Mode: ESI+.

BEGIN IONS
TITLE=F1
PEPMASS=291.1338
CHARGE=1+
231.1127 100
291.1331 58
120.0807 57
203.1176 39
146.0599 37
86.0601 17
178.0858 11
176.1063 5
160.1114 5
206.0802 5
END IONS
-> Ion formula C15H19N2O4+; adduct and structure open. Likely class: Carboxylic acids and derivatives. Estimated probability 0.94. Observed at 194 s.
Structure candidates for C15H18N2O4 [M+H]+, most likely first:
  0.11 COC(=O)C(Cc1ccccc1)NC(=O)C(=O)NC1CC1 (in silico)
  0.89 something else
Annotated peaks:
  86.0601 C4H8NO+
  120.0807 C8H10N+
  146.0599 C9H8NO+
  160.1114 C11H14N+
  176.1063 C11H14NO+
  178.0858 C10H12NO2+
  203.1176 C12H15N2O+ loss of C3H4O3
  206.0802 C11H12NO3+ loss of C4H7NO
  231.1127 C13H15N2O2+ loss of C2H4O2
  291.1331 precursor

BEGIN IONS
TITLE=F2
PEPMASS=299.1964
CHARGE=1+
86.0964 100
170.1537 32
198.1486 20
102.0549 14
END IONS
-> Ion C15H27N2O4+, likely [M+H]+ of C15H26N2O4; structure open. Estimated probability 0.85. Observed at 197 s.
Annotated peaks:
  86.0964 C5H12N+
  102.0549 C4H8NO2+
  170.1537 C10H20NO+
  198.1486 C11H20NO2+

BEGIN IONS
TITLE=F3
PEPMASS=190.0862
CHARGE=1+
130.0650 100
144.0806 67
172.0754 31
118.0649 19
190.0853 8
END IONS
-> Ion C11H12NO2+, likely [M+H]+ of C11H11NO2; structure open. Estimated probability 0.91. Observed at 199 s.
Structure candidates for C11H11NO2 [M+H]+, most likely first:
  0.17 2-hydroxy-3-(1H-indol-3-yl)propanal, O=CC(O)Cc1c[nH]c2ccccc12
  0.05 2-hydroxy-3-(1H-indol-2-yl)propanal, O=CC(O)Cc1cc2ccccc2[nH]1
  0.78 something else
Annotated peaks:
  118.0649 C8H8N+ loss of C3H4O2
  130.0650 C9H8N+ loss of C2H4O2
  144.0806 C10H10N+ loss of CH2O2
  172.0754 C11H10NO+ loss of H2O
  190.0853 precursor

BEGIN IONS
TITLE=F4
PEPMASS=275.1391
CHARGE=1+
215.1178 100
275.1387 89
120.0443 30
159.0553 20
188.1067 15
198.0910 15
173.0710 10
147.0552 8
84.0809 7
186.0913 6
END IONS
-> Ion C15H19N2O3+, likely [M+H]+ of C15H18N2O3; structure open. Estimated probability 0.86. Observed at 199 s.
Annotated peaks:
  84.0809 C5H10N+
  120.0443 C7H6NO+
  147.0552 C8H7N2O+
  159.0553 C9H7N2O+
  173.0710 C10H9N2O+
  186.0913 C12H12NO+ loss of C3H7NO2
  188.1067 C12H14NO+ loss of C3H5NO2
  198.0910 C13H12NO+ loss of C2H7NO2
  215.1178 C13H15N2O+ loss of C2H4O2
  275.1387 precursor

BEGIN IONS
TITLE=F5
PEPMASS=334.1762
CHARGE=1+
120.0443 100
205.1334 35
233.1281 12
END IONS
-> Ion C17H24N3O4+, likely [M+H]+ of C17H23N3O4; structure open. Estimated probability 0.73. Observed at 199 s.
Annotated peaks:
  120.0443 C7H6NO+
  205.1334 C12H17N2O+
  233.1281 C13H17N2O2+

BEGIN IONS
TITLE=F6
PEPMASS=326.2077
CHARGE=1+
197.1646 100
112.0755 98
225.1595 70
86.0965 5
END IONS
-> Formula only (level 4): C16H27N3O4, [M+H]+. Observed at 200 s.
Annotated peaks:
  86.0965 C5H12N+
  112.0755 C6H10NO+
  197.1646 C11H21N2O+
  225.1595 C12H21N2O2+

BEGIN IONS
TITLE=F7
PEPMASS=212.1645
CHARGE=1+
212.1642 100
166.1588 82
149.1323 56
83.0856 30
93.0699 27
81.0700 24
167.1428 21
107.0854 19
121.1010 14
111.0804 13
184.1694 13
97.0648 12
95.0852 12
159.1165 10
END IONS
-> Ion formula C12H22NO2+; adduct and structure open. Estimated probability 1.00. Observed at 200 s.
Annotated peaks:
  81.0700 C6H9+
  83.0856 C6H11+
  93.0699 C7H9+
  95.0852 C7H11+
  97.0648 C6H9O+
  107.0854 C8H11+
  111.0804 C7H11O+
  121.1010 C9H13+ loss of C3H9NO2
  149.1323 C11H17+ loss of CH5NO2
  159.1165 C12H15+ loss of 2 H2O + NH3
  166.1588 C11H20N+ loss of CH2O2
  167.1428 C11H19O+ loss of CH3NO
  184.1694 C11H22NO+ loss of CO
  212.1642 precursor

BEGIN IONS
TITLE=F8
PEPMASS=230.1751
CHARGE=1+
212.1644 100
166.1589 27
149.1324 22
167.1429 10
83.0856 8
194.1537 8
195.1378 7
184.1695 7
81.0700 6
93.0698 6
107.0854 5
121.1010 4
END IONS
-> Ion C12H24NO3+, likely [M+H]+ of C12H23NO3; structure open. Estimated probability 0.98. Observed at 201 s.
Structure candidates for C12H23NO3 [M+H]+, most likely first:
  0.21 12-amino-12-oxododecanoic acid, NC(=O)CCCCCCCCCCC(=O)O (in silico)
  0.79 something else
Annotated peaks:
  81.0700 C6H9+
  83.0856 C6H11+
  93.0698 C7H9+
  107.0854 C8H11+
  121.1010 C9H13+
  149.1324 C11H17+ loss of CH7NO3
  166.1589 C11H20N+ loss of CH2O2 + H2O
  167.1429 C11H19O+ loss of CH5NO2
  184.1695 C11H22NO+ loss of CH2O2
  194.1537 C12H20NO+ loss of 2 H2O
  195.1378 C12H19O2+ loss of H2O + NH3
  212.1644 C12H22NO2+ loss of H2O

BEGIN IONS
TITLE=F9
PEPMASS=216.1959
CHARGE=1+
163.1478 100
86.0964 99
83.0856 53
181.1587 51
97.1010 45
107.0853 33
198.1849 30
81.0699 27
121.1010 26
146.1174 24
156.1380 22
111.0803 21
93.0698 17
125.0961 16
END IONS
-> Ion formula C12H26NO2+; adduct and structure open. Estimated probability 1.00. Observed at 205 s.
Annotated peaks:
  81.0699 C6H9+
  83.0856 C6H11+
  86.0964 C5H12N+
  93.0698 C7H9+
  97.1010 C7H13+
  107.0853 C8H11+
  111.0803 C7H11O+
  121.1010 C9H13+ loss of C3H13NO2
  146.1174 C7H16NO2+ loss of C5H10
  156.1380 C9H18NO+ loss of C3H8O
  163.1478 C12H19+ loss of 2 H2O + NH3
  181.1587 C12H21O+ loss of H2O + NH3
  198.1849 C12H24NO+ loss of H2O

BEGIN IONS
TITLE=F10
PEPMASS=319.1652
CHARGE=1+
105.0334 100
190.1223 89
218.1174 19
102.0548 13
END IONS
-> Ion C17H23N2O4+, likely [M+H]+ of C17H22N2O4; structure open. Estimated probability 0.91. Observed at 206 s.
Structure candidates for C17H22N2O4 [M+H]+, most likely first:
  0.27 CC(C)CC(NC(=O)c1ccccc1)C(=O)NC1COCC1=O
  0.73 something else
Annotated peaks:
  102.0548 C4H8NO2+
  105.0334 C7H5O+
  190.1223 C12H16NO+
  218.1174 C13H16NO2+

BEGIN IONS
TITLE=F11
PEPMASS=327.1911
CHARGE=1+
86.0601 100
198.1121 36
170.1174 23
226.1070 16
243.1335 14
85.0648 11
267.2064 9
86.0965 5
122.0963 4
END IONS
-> Best ion formula, uncertain: C16H27N2O5+. Another ion of the same compound would help confirm this. Estimated probability 0.72. Observed at 209 s.
Annotated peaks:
  85.0648 C5H9O+
  86.0601 C4H8NO+
  86.0965 C5H12N+
  122.0963 C8H12N+
  170.1174 C9H16NO2+
  198.1121 C10H16NO3+
  226.1070 C11H16NO4+
  243.1335 C11H19N2O4+ loss of C5H8O

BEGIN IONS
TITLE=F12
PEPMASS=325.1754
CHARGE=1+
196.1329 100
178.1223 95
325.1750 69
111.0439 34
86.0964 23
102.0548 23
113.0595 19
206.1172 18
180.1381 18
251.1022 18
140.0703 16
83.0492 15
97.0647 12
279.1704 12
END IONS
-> Best ion formula, uncertain: C16H25N2O5+. Estimated probability 0.84. Observed at 211 s.
Annotated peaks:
  83.0492 C5H7O+
  86.0964 C5H12N+
  97.0647 C6H9O+
  102.0548 C4H8NO2+
  111.0439 C6H7O2+
  113.0595 C6H9O2+
  140.0703 C7H10NO2+
  178.1223 C11H16NO+
  180.1381 C11H18NO+
  196.1329 C11H18NO2+
  206.1172 C12H16NO2+
  251.1022 C12H15N2O4+ loss of C4H10O
  279.1704 C15H23N2O3+ loss of CH2O2
  325.1750 precursor

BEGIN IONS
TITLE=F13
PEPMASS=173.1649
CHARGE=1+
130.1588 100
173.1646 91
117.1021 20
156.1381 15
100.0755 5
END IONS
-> Ion C9H21N2O+, likely [M+H]+ of C9H20N2O; structure open. Estimated probability 0.99. Observed at 213 s.
Structure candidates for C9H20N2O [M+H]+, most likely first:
  0.46 1,1-dibutylurea, CCCCN(CCCC)C(N)=O
  0.54 something else
Annotated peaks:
  100.0755 C5H10NO+ loss of C4H11N
  117.1021 C5H13N2O+ loss of C4H8
  130.1588 C8H20N+ loss of HNCO
  156.1381 C9H18NO+ loss of NH3
  173.1646 precursor

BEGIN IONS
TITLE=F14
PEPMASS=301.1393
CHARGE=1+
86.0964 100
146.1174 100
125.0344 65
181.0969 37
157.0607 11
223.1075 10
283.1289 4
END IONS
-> Ion C13H21N2O6+, likely [M+H]+ of C13H20N2O6; structure open. Estimated probability 0.97. Observed at 213 s.
Annotated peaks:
  86.0964 C5H12N+
  125.0344 C5H5N2O2+
  146.1174 C7H16NO2+
  157.0607 C6H9N2O3+
  181.0969 C9H13N2O2+
  223.1075 C11H15N2O3+ loss of C2H6O3
  283.1289 C13H19N2O5+ loss of H2O

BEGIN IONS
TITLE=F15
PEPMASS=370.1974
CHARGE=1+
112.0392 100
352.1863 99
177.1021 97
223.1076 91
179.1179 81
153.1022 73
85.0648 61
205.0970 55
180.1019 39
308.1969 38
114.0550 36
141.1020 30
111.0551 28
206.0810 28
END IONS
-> Ion formula C17H28N3O6+; adduct and structure open. Estimated probability 0.96. Observed at 214 s.
Annotated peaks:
  85.0648 C5H9O+
  111.0551 C5H7N2O+
  112.0392 C5H6NO2+
  114.0550 C5H8NO2+
  141.1020 C7H13N2O+
  153.1022 C8H13N2O+
  177.1021 C10H13N2O+
  179.1179 C10H15N2O+
  180.1019 C10H14NO2+
  205.0970 C11H13N2O2+
  206.0810 C11H12NO3+
  223.1076 C11H15N2O3+
  308.1969 C16H26N3O3+ loss of CH2O3
  352.1863 C17H26N3O5+ loss of H2O

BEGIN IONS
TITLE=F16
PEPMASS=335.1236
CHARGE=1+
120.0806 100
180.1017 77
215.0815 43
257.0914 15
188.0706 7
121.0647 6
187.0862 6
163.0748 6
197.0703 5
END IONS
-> Ion C16H19N2O6+, likely [M+H]+ of C16H18N2O6; structure open. Estimated probability 0.73. Observed at 215 s.
Annotated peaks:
  120.0806 C8H10N+
  121.0647 C8H9O+
  163.0748 C10H11O2+
  180.1017 C10H14NO2+
  187.0862 C11H11N2O+
  188.0706 C11H10NO2+
  197.0703 C12H9N2O+
  215.0815 C12H11N2O2+
  257.0914 C14H13N2O3+ loss of C2H6O3

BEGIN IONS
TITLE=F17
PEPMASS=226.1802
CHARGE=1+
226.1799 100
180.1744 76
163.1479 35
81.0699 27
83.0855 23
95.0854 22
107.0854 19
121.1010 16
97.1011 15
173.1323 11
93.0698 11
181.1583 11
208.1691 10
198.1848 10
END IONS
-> Level 3: related to the [M+H-H2O]+ ion of Brassylic acid, O=C(O)CCCCCCCCCCCC(=O)O, with +HN -O (-0.9840 Da). (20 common, 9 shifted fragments) Ion formula C13H24NO2+. Suggests O replaced by NH (such as acid to amide). The formula is firmer than the structure. Observed at 216 s.
Annotated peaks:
  81.0699 C6H9+
  83.0855 C6H11+
  93.0698 C7H9+
  95.0854 C7H11+
  97.1011 C7H13+
  107.0854 C8H11+
  121.1010 C9H13+
  163.1479 C12H19+ loss of CH5NO2
  173.1323 C13H17+ loss of 2 H2O + NH3
  180.1744 C12H22N+ loss of CH2O2
  181.1583 C12H21O+ loss of CH3NO
  208.1691 C13H22NO+ loss of H2O
  226.1799 precursor

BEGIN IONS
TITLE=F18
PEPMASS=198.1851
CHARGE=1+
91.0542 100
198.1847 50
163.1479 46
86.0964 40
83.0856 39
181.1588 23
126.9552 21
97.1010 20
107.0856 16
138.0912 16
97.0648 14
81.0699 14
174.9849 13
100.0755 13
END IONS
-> Ion formula C12H24NO+; adduct and structure open. Estimated probability 0.99. Observed at 216 s.
Annotated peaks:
  81.0699 C6H9+
  83.0856 C6H11+
  86.0964 C5H12N+
  91.0542 C7H7+
  97.0648 C6H9O+
  97.1010 C7H13+
  100.0755 C5H10NO+ loss of C7H14
  107.0856 C8H11+ loss of C4H13NO
  163.1479 C12H19+ loss of H2O + NH3
  181.1588 C12H21O+ loss of NH3
  198.1847 precursor

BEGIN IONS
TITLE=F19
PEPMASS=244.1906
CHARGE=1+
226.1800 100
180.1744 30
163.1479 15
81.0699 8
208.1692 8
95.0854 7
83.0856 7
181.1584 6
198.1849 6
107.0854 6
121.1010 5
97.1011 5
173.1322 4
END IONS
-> Ion C13H26NO3+, likely [M+H]+ of C13H25NO3; structure open. Estimated probability 0.99. Observed at 216 s.
Structure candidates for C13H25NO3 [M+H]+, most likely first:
  0.21 13-amino-13-oxotridecanoic acid, NC(=O)CCCCCCCCCCCC(=O)O (in silico)
  0.79 something else
Annotated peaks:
  81.0699 C6H9+
  83.0856 C6H11+
  95.0854 C7H11+
  97.1011 C7H13+
  107.0854 C8H11+
  121.1010 C9H13+
  163.1479 C12H19+ loss of CH7NO3
  173.1322 C13H17+ loss of H9NO3
  180.1744 C12H22N+ loss of CH2O2 + H2O
  181.1584 C12H21O+ loss of CH5NO2
  198.1849 C12H24NO+ loss of CH2O2
  208.1692 C13H22NO+ loss of 2 H2O
  226.1800 C13H24NO2+ loss of H2O

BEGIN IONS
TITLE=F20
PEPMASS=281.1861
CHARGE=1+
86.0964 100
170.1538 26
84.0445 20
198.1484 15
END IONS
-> Ion C15H25N2O3+, likely [M+H]+ of C15H24N2O3; structure open. Estimated probability 0.79. Observed at 218 s.
Annotated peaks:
  84.0445 C4H6NO+
  86.0964 C5H12N+
  170.1538 C10H20NO+
  198.1484 C11H20NO2+ loss of C4H5NO

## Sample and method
Acquired on: Q Exactive
Sample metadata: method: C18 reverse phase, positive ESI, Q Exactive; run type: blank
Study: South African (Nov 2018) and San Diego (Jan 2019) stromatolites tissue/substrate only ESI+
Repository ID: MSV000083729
